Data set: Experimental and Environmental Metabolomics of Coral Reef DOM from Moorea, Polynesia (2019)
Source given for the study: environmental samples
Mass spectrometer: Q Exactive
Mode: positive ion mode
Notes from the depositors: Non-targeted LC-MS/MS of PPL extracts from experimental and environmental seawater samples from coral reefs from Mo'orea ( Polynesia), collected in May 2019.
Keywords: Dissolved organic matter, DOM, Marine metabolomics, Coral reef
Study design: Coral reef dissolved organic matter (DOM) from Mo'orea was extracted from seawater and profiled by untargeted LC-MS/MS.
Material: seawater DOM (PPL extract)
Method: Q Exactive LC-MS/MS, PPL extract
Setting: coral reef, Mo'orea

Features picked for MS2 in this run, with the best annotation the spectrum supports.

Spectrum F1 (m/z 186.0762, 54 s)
[80.0497,3] [81.0337,4](C5H5O+ (loss of C3H7NO3)) [84.0446,8](C4H6NO+ (loss of C4H6O3)) [96.0444,18](C5H6NO+ (loss of C3H6O3)) [97.0285,8](C5H5O2+ (loss of C3H7NO2)) [98.0601,19](C5H8NO+ (loss of C3H4O3)) [109.0285,6](C6H5O2+ (loss of C2H7NO2)) [126.0550,41](C6H8NO2+ (loss of C2H4O2)) [127.0390,6](C6H7O3+ (loss of C2H5NO)) [138.0551,100](C7H8NO2+ (loss of CH4O2)) [144.0656,54](C6H10NO3+ (loss of C2H2O)) [168.0656,13](C8H10NO3+ (loss of H2O)) [168.1018,4] [186.0764,19](C8H12NO4+ precursor)
Ion formula C8H12NO4+; adduct and structure open. May be an in-source fragment.

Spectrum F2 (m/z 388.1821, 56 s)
[75.0444,15](C3H7O2+) [85.0286,100](C4H5O2+) [87.0442,33](C4H7O2+) [97.0285,54](C5H5O2+) [99.0442,49](C5H7O2+) [109.0285,20](C6H5O2+) [111.0441,17](C6H7O2+) [127.0391,89](C6H7O3+) [141.0548,33](C7H9O3+) [145.0497,71](C6H9O4+) [159.0654,84](C7H11O4+) [163.0603,41](C6H11O5+) [177.0760,64](C7H13O5+) [193.0708,19](C7H13O6+ (loss of C7H17NO5))
C14H30NO11+; most likely C14H26O11 as [M+NH4]+. No structure assigned.

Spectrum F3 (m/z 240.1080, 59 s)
[85.0286,34](C4H5O2+ (loss of C4H13NO5)) [87.0442,8](C4H7O2+ (loss of C4H11NO5)) [99.0441,14](C5H7O2+ (loss of C3H11NO5)) [101.0597,9](C5H9O2+ (loss of C3H9NO5)) [111.0441,15](C6H7O2+ (loss of C2H11NO5)) [113.0233,17](C5H5O3+ (loss of C3H13NO4)) [119.0340,13](C4H7O4+ (loss of C4H11NO3)) [127.0390,18](C6H7O3+ (loss of C2H11NO4)) [131.0340,9](C5H7O4+ (loss of C3H11NO3)) [141.0183,9](C6H5O4+ (loss of C2H13NO3)) [155.0340,100](C7H7O4+ (loss of CH11NO3)) [159.0653,13](C7H11O4+ (loss of CH7NO3)) [173.0446,33](C7H9O5+ (loss of CH9NO2)) [191.0551,29](C7H11O6+ (loss of CH7NO))
C8H18NO7+; most likely C8H14O7 as [M+NH4]+. No structure assigned.

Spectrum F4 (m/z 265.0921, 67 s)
[85.0285,42](C4H5O2+ (loss of C6H12O6)) [97.0285,46](C5H5O2+ (loss of C5H12O6)) [103.0390,27](C4H7O3+ (loss of C6H10O5)) [111.0441,21](C6H7O2+ (loss of C4H10O6)) [115.0390,49](C5H7O3+ (loss of C5H10O5)) [127.0390,100](C6H7O3+ (loss of C4H10O5)) [139.0390,34](C7H7O3+ (loss of C3H10O5)) [151.0391,30](C8H7O3+ (loss of C2H10O5)) [169.0497,22](C8H9O4+ (loss of C2H8O4)) [170.0811,37] [188.0918,34] [229.0708,49](C10H13O6+ (loss of 2 H2O)) [247.1086,29] [247.1442,26]
Ion formula C10H17O8+; adduct and structure open.

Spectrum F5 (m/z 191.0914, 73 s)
[75.0444,13](C3H7O2+ (loss of C5H8O3)) [81.0337,53](C5H5O+ (loss of C3H10O4)) [85.0286,50](C4H5O2+ (loss of C4H10O3)) [85.0649,15](C5H9O+ (loss of C3H6O4)) [87.0442,69](C4H7O2+ (loss of C4H8O3)) [97.0285,29](C5H5O2+ (loss of C3H10O3)) [99.0442,100](C5H7O2+ (loss of C3H8O3)) [101.0234,14](C4H5O3+ (loss of C4H10O2)) [101.0598,25](C5H9O2+ (loss of C3H6O3)) [109.0285,19](C6H5O2+ (loss of C2H10O3)) [111.0441,24](C6H7O2+ (loss of C2H8O3)) [113.0598,34](C6H9O2+ (loss of C2H6O3)) [127.0391,31](C6H7O3+ (loss of C2H8O2)) [141.0547,16](C7H9O3+ (loss of CH6O2))
Ion formula C8H15O5+; adduct and structure open.

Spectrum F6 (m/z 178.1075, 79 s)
[75.0444,7](C3H7O2+ (loss of C4H9NO2)) [83.0493,29](C5H7O+ (loss of C2H9NO3)) [85.0286,71](C4H5O2+ (loss of C3H11NO2)) [85.0650,20](C5H9O+ (loss of C2H7NO3)) [86.0602,6] [87.0442,100](C4H7O2+ (loss of C3H9NO2)) [89.0599,7](C4H9O2+ (loss of C3H7NO2)) [99.0441,22](C5H7O2+ (loss of C2H9NO2)) [101.0598,12](C5H9O2+ (loss of C2H7NO2)) [111.0441,14](C6H7O2+ (loss of CH9NO2)) [115.0754,13](C6H11O2+ (loss of CH5NO2)) [129.0548,9](C6H9O3+ (loss of CH7NO)) [143.0704,10](C7H11O3+ (loss of H2O + NH3)) [161.0809,7](C7H13O4+ (loss of NH3))
Ion formula C7H16NO4+; adduct and structure open.

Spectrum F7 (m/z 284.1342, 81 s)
[95.0128,5](C5H3O2+ (loss of C5H19NO6)) [97.0285,7](C5H5O2+ (loss of C5H17NO6)) [103.0391,9](C4H7O3+ (loss of C6H15NO5)) [111.0442,3] [115.0391,5](C5H7O3+ (loss of C5H15NO5)) [127.0391,100](C6H7O3+ (loss of C4H15NO5)) [139.0392,6](C7H7O3+ (loss of C3H15NO5)) [157.0498,5](C7H9O4+ (loss of C3H13NO4)) [167.0340,5](C8H7O4+ (loss of C2H15NO4)) [169.0496,3] [185.0446,9](C8H9O5+ (loss of C2H13NO3)) [199.0602,16](C9H11O5+ (loss of CH11NO3)) [217.0712,5](C9H13O6+ (loss of CH9NO2)) [235.0815,15](C9H15O7+ (loss of CH7NO))
C10H22NO8+; most likely C10H18O8 as [M+NH4]+. No structure assigned.
Possible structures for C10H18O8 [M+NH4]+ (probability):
  COC(=O)C1(OC)CC(O)C(O)C(C(O)CO)O1 (in silico) 16%
  COC1(C(=O)O)CC(O)CC(C(O)C(O)CO)O1 4%
  other 80%

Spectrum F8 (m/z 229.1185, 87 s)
[82.0653,35](C5H8N+ (loss of C5H9NO4)) [83.0494,23](C5H7O+ (loss of C5H10N2O3)) [84.0446,23](C4H6NO+ (loss of C6H11NO3)) [110.0602,100](C6H8NO+ (loss of C4H9NO3)) [111.0441,38](C6H7O2+ (loss of C4H10N2O2)) [126.0551,27](C6H8NO2+ (loss of C4H9NO2)) [127.0867,45](C6H11N2O+ (loss of C4H6O3)) [128.0707,56](C6H10NO2+ (loss of C4H7NO2)) [151.0868,52](C8H11N2O+ (loss of C2H6O3)) [152.0708,53](C8H10NO2+ (loss of C2H7NO2)) [169.0974,95](C8H13N2O2+ (loss of C2H4O2)) [170.0813,47](C8H12NO3+ (loss of C2H5NO)) [211.1087,50](C10H15N2O3+ (loss of H2O)) [229.1190,28](C10H17N2O4+ precursor)
Ion formula C10H17N2O4+; adduct and structure open.
Possible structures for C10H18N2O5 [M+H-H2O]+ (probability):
  CC(=O)NC1C(O)OC(C)C(O)C1NC(C)=O 5%
  2,4-diacetamido-2,4,6-trideoxy-altrose, CC(=O)NC1C(C)OC(O)C(NC(C)=O)C1O 5%
  other 90%

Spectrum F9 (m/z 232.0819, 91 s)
[83.0493,12](C5H7O+ (loss of C4H7NO5)) [84.0446,60](C4H6NO+ (loss of C5H8O5)) [85.0286,12](C4H5O2+ (loss of C5H9NO4)) [98.0602,23](C5H8NO+ (loss of C4H6O5)) [110.0602,14](C6H8NO+ (loss of C3H6O5)) [111.0442,17](C6H7O2+ (loss of C3H7NO4)) [126.0551,100](C6H8NO2+ (loss of C3H6O4)) [128.0707,13](C6H10NO2+ (loss of C3H4O4)) [138.0551,41](C7H8NO2+ (loss of C2H6O4)) [140.0707,36](C7H10NO2+ (loss of C2H4O4)) [154.0500,17](C7H8NO3+ (loss of C2H6O3)) [182.0813,16] [196.0606,14](C9H10NO4+ (loss of 2 H2O)) [200.0919,20]
Ion formula C9H14NO6+; adduct and structure open.

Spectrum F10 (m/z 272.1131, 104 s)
[87.0442,14](C4H7O2+ (loss of C8H11NO4)) [134.0602,13](C8H8NO+ (loss of C4H10O5)) [135.0441,100](C8H7O2+ (loss of C4H11NO4)) [136.0394,31](C7H6NO2+ (loss of C5H12O4)) [138.0550,13](C7H8NO2+ (loss of C5H10O4)) [152.0707,18](C8H10NO2+ (loss of C4H8O4)) [153.0547,13](C8H9O3+ (loss of C4H9NO3)) [167.0703,12](C9H11O3+ (loss of C3H7NO3)) [195.0650,26](C10H11O4+ (loss of C2H7NO2)) [196.0606,23](C9H10NO4+ (loss of C3H8O2)) [212.0913,15](C10H14NO4+ (loss of C2H4O2)) [227.1752,20] [237.1121,11] [254.1013,15]
Ion formula C12H18NO6+; adduct and structure open.

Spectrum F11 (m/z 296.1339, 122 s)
[81.0337,15](C5H5O+) [85.0285,13](C4H5O2+) [97.0285,87](C5H5O2+ (loss of C6H17NO6)) [99.0441,20](C5H7O2+ (loss of C6H15NO6)) [103.0390,20](C4H7O3+ (loss of C7H15NO5)) [109.0285,20](C6H5O2+ (loss of C5H17NO6)) [127.0391,77](C6H7O3+ (loss of C5H15NO5)) [139.0391,22](C7H7O3+ (loss of C4H15NO5)) [169.0498,18](C8H9O4+ (loss of C3H13NO4)) [187.0603,100](C8H11O5+ (loss of C3H11NO3)) [219.0866,31](C9H15O6+ (loss of C2H7NO2)) [229.0710,25](C10H13O6+ (loss of CH9NO2)) [247.0815,23](C10H15O7+ (loss of CH7NO)) [278.1044,16]
C11H22NO8+; most likely C11H18O8 as [M+NH4]+. No structure assigned.

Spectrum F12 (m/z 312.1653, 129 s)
[111.0441,44](C6H7O2+) [125.0598,25](C7H9O2+ (loss of C5H17NO6)) [127.0390,23](C6H7O3+ (loss of C6H19NO5)) [135.0441,31](C8H7O2+ (loss of C4H19NO6)) [139.0391,100](C7H7O3+ (loss of C5H19NO5)) [153.0547,38](C8H9O3+ (loss of C4H17NO5)) [167.0704,30](C9H11O3+ (loss of C3H15NO5)) [169.0497,49](C8H9O4+ (loss of C4H17NO4)) [171.0653,23](C8H11O4+ (loss of C4H15NO4)) [195.0651,32](C10H11O4+ (loss of C2H15NO4)) [213.0755,33](C10H13O5+ (loss of C2H13NO3)) [227.0914,27](C11H15O5+ (loss of CH11NO3)) [245.1022,83](C11H17O6+ (loss of CH9NO2)) [263.1129,35](C11H19O7+ (loss of CH7NO))
C12H26NO8+; most likely C12H22O8 as [M+NH4]+. No structure assigned.

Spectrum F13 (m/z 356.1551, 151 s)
[85.0286,55](C4H5O2+) [87.0442,36](C4H7O2+) [99.0441,41](C5H7O2+) [111.0441,36](C6H7O2+) [113.0234,42](C5H5O3+) [127.0391,56](C6H7O3+) [145.0496,26](C6H9O4+) [155.0340,48](C7H7O4+) [169.0497,70](C8H9O4+ (loss of C5H17NO6)) [179.0340,52](C9H7O4+ (loss of C4H19NO6)) [229.0699,31](C10H13O6+ (loss of C3H13NO4)) [239.0552,100](C11H11O6+ (loss of C2H15NO4)) [257.0647,41] [289.0923,28](C12H17O8+ (loss of CH9NO2))
C13H26NO10+; most likely C13H22O10 as [M+NH4]+. No structure assigned.

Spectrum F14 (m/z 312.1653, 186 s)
[93.0336,21](C6H5O+) [111.0441,31](C6H7O2+) [121.0284,23](C7H5O2+ (loss of C5H21NO6)) [127.0390,88](C6H7O3+ (loss of C6H19NO5)) [139.0390,53](C7H7O3+ (loss of C5H19NO5)) [153.0547,37](C8H9O3+ (loss of C4H17NO5)) [171.0653,40](C8H11O4+ (loss of C4H15NO4)) [181.0496,35](C9H9O4+ (loss of C3H17NO4)) [183.0653,25](C9H11O4+ (loss of C3H15NO4)) [195.0651,24](C10H11O4+ (loss of C2H15NO4)) [213.0758,100](C10H13O5+ (loss of C2H13NO3)) [231.0859,53](C10H15O6+ (loss of C2H11NO2)) [245.1021,42](C11H17O6+ (loss of CH9NO2)) [294.0975,25]
C12H26NO8+; most likely C12H22O8 as [M+NH4]+. No structure assigned.

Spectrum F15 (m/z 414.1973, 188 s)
[83.0493,9](C5H7O+) [99.0441,24](C5H7O2+) [111.0441,20](C6H7O2+) [125.0598,8](C7H9O2+) [127.0390,20](C6H7O3+) [141.0547,10](C7H9O3+) [145.0496,10](C6H9O4+) [155.0340,37](C7H7O4+) [169.0497,100](C8H9O4+) [173.0446,14](C7H9O5+) [187.0602,23](C8H11O5+) [361.1290,7] [379.1029,7] [379.1407,7]
C16H32NO11+; most likely C16H28O11 as [M+NH4]+. No structure assigned.

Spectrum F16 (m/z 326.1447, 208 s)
[75.0443,43](C3H7O2+) [127.0391,33](C6H7O3+ (loss of C6H17NO6)) [139.0391,35](C7H7O3+ (loss of C5H17NO6)) [155.0340,76](C7H7O4+ (loss of C5H17NO5)) [167.0341,55](C8H7O4+ (loss of C4H17NO5)) [171.0654,26](C8H11O4+ (loss of C4H13NO5)) [185.0446,48] [195.0289,32](C9H7O5+ (loss of C3H17NO4)) [199.0602,45](C9H11O5+ (loss of C3H13NO4)) [227.0551,32](C10H11O6+ (loss of C2H13NO3)) [245.0656,100](C10H13O7+ (loss of C2H11NO2)) [259.0815,83](C11H15O7+ (loss of CH9NO2)) [308.1136,24] [309.1407,24]
C12H24NO9+; most likely C12H20O9 as [M+NH4]+. No structure assigned.

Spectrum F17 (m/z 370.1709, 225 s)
[85.0286,15](C4H5O2+) [139.0391,22](C7H7O3+) [145.0497,37](C6H9O4+) [169.0497,100](C8H9O4+) [171.0656,17](C8H11O4+ (loss of C6H17NO6)) [179.0340,33](C9H7O4+ (loss of C5H21NO6)) [239.0550,31](C11H11O6+ (loss of C3H17NO4)) [253.0702,25](C12H13O6+ (loss of C2H15NO4)) [289.1068,15] [303.1079,22](C13H19O8+ (loss of CH9NO2)) [317.1390,15] [335.1137,31] [335.1502,17] [353.1254,28]
C14H28NO10+; most likely C14H24O10 as [M+NH4]+. No structure assigned.

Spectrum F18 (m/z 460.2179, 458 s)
[245.1175,54](C15H17O3+) [273.1123,73] [287.1281,56] [301.1073,55] [305.1388,63] [315.1230,59](C18H19O5+ (loss of C3H15NO5)) [319.1179,58] [333.1335,100](C18H21O6+ (loss of C3H13NO4)) [351.1445,68](C18H23O7+ (loss of C3H11NO3)) [361.1283,58](C19H21O7+ (loss of C2H13NO3)) [365.1602,86](C19H25O7+ (loss of C2H9NO3)) [379.1390,60](C19H23O8+ (loss of C2H11NO2)) [393.1547,91](C20H25O8+ (loss of CH9NO2)) [411.1660,80](C20H27O9+ (loss of CH7NO))
C21H34NO10+; most likely C21H30O10 as [M+NH4]+. No structure assigned.

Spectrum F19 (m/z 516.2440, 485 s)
[109.0649,61](C7H9O+) [181.0861,53](C10H13O3+) [192.1382,68](C12H18NO+) [297.1122,53] [315.1229,59] [329.1391,66] [357.1334,53] [371.1492,59](C21H23O6+ (loss of C3H15NO5)) [375.1445,54] [389.1613,78] [417.1539,58](C22H25O8+ (loss of C2H13NO3)) [435.1677,65] [449.1813,100](C23H29O9+ (loss of CH9NO2)) [467.2003,57]
Ion formula C24H38NO11+; adduct and structure open. This ion alone may not settle the call.

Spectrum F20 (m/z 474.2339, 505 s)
[245.1173,57](C15H17O3+) [273.1122,59] [287.1280,90] [315.1228,92] [319.1548,60] [329.1384,56](C19H21O5+ (loss of C3H15NO5)) [333.1333,64] [347.1494,100](C19H23O6+ (loss of C3H13NO4)) [365.1601,74](C19H25O7+ (loss of C3H11NO3)) [375.1441,78](C20H23O7+ (loss of C2H13NO3)) [379.1774,78] [393.1550,81](C20H25O8+ (loss of C2H11NO2)) [407.1697,95](C21H27O8+ (loss of CH9NO2)) [425.1859,89]
C22H36NO10+; most likely C22H32O10 as [M+NH4]+. No structure assigned.

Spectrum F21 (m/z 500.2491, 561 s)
[95.0856,54](C7H11+) [109.0649,57](C7H9O+) [119.0855,53](C9H11+) [133.1012,55](C10H13+) [299.1288,58] [313.1447,58] [341.1396,67] [359.1503,71] [373.1660,76](C21H25O6+ (loss of C3H13NO4)) [391.1758,76](C21H27O7+ (loss of C3H11NO3)) [405.1923,61](C22H29O7+ (loss of C2H9NO3)) [419.1672,70] [433.1767,59] [451.1976,100](C23H31O9+ (loss of CH7NO))
C24H38NO10+; most likely C24H34O10 as [M+NH4]+. No structure assigned.

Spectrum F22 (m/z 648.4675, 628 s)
[87.0443,22](C4H7O2+) [89.0599,97] [121.0648,29](C8H9O+) [133.0860,91] [147.0804,14](C10H11O+) [165.0911,24](C10H13O2+) [177.1125,26] [233.1900,31](C16H25O+) [277.2166,49](C18H29O2+) [321.2435,14](C20H33O3+) [359.2058,10](C18H31O7+) [491.2837,10] [603.4120,25](C32H59O10+ (loss of C2H7N)) [648.4705,100](C34H66NO10+ precursor)
C34H66NO10+; most likely C34H62O10 as [M+NH4]+. No structure assigned. Likely class: Benzene and substituted derivatives.
Possible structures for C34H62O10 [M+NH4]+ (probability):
  CCOCCOCCOCCOCCOCCOCCOCCOCCOCCOc1ccc(C(C)(C)CC(C)(C)C)cc1 (in silico) 19%
  other 81%

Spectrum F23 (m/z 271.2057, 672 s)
[95.0856,2](C7H11+ (loss of C12H16O)) [109.1011,2](C8H13+ (loss of C11H14O)) [111.0806,2](C7H11O+ (loss of C12H16)) [145.1012,7](C11H13+ (loss of C8H14O)) [159.1168,4](C12H15+ (loss of C7H12O)) [169.1013,11](C13H13+ (loss of C6H14O)) [187.1119,11](C13H15O+ (loss of C6H12)) [197.1326,14](C15H17+ (loss of C4H10O)) [201.1638,20](C15H21+ (loss of C4H6O)) [211.1490,3](C16H19+ (loss of C3H8O)) [215.1434,4](C15H19O+ (loss of C4H8)) [228.1512,3](C16H20O+•) [253.1953,18](C19H25+ (loss of H2O)) [271.2057,100](C19H27O+ precursor)
Ion formula C19H27O+; adduct and structure open.

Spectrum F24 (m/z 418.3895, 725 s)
[81.0701,7](C6H9+) [83.0857,22](C6H11+) [89.0598,100] [95.0856,8](C7H11+) [97.1013,30](C7H13+) [107.0703,6](C4H11O3+) [109.1013,6](C8H13+) [111.0441,7](C6H7O2+) [111.1169,14](C8H15+) [129.0547,8](C6H9O3+) [133.0861,32] [147.0652,5](C6H11O4+) [151.0967,71](C6H15O4+) [201.1123,14]
C24H52NO4+; most likely C24H48O4 as [M+NH4]+. No structure assigned.
Possible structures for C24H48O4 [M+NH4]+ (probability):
  2-[2-[2-[(Z)-octadec-9-enoxy]ethoxy]ethoxy]ethanol, CCCCCCCCC=CCCCCCCCCOCCOCCOCCO 44%
  other 56%

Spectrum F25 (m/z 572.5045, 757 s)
[81.0701,10](C6H9+) [91.0543,3] [93.0700,15](C7H9+) [95.0856,11](C7H11+) [109.1016,5](C8H13+) [110.0964,2] [119.0857,14](C9H11+) [136.1122,13](C9H14N+) [137.0962,9](C9H13O+) [137.1322,7](C10H17+) [154.1228,100](C9H16NO+) [282.2792,10](C18H36NO+) [418.3680,11](C27H48NO2+ (loss of C10H18O)) [436.3789,2]
Tentative composition C37H66NO3+.

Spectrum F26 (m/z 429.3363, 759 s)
[95.0857,36](C7H11+) [107.0857,25](C8H11+) [109.1013,48](C8H13+) [121.1013,24](C9H13+) [147.1167,24](C11H15+) [149.1325,28](C11H17+) [161.1324,22](C12H17+) [163.1492,24](C12H19+) [191.1797,26](C14H23+) [203.1797,38](C15H23+) [219.1746,75](C15H23O+) [399.3260,100](C27H43O2+ (loss of CH2O)) [411.3261,47](C28H43O2+ (loss of H2O)) [429.3371,46](C28H45O3+ precursor)
Ion formula C28H45O3+; adduct and structure open.
